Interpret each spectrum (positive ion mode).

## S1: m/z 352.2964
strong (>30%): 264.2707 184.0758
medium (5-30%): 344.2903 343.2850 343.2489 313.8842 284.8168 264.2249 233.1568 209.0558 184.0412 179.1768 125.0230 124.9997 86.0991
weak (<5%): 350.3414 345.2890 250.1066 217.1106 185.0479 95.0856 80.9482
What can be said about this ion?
No confident match or formula. It comes off at 11.3 min.

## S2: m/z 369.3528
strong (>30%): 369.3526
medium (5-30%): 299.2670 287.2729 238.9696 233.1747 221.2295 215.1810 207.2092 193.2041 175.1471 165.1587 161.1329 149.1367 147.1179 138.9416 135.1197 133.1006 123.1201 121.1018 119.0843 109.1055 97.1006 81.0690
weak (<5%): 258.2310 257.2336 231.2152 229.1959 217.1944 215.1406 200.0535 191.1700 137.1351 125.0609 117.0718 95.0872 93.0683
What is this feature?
Composition C27H45+; not identified further. It comes off at 11.4 min.

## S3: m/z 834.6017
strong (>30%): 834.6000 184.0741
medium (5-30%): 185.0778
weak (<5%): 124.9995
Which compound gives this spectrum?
[M+H]+ of PC 40:6, C48H84NO8P. It comes off at 11.6 min.

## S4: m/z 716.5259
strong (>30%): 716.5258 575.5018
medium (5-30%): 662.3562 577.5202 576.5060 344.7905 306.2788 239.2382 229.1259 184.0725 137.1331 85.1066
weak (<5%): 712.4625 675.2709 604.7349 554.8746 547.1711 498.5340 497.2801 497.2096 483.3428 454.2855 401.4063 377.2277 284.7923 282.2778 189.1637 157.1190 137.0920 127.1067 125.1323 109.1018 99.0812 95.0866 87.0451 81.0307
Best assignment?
Composition C39H75NO8P+; not identified further. Class: Glycerophospholipids. It comes off at 11.6 min.

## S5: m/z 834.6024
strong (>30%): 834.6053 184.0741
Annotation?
Lipid: PC 40:6 (C48H84NO8P, [M+H]+). It comes off at 12.1 min.

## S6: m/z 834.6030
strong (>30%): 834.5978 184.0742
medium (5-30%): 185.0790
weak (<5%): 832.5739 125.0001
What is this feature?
phosphatidylcholine; PC 40:6; C48H84NO8P; [M+H]+. It comes off at 12.2 min.

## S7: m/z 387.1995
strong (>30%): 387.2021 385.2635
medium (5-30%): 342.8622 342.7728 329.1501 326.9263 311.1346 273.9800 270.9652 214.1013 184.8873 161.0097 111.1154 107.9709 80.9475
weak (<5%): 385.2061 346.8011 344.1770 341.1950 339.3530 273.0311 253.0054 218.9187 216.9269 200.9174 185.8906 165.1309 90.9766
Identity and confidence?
Unknown. It comes off at 12.3 min.

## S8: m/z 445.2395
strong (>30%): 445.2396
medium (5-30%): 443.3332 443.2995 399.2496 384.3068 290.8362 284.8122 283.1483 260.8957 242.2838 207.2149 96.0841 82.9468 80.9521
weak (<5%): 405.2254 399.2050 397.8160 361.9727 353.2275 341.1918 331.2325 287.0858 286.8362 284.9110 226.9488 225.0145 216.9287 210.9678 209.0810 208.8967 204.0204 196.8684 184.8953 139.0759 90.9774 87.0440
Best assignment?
No confident match or formula. It comes off at 12.3 min.

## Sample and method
Organism or sample type: Mus musculus
Acquired on: Bruker impact HD (Q-TOF)
Preparation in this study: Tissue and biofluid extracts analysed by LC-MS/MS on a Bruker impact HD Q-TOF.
Sample: treatment: saline (vehicle control); time: embryonic day 17.5; material: serum
Study: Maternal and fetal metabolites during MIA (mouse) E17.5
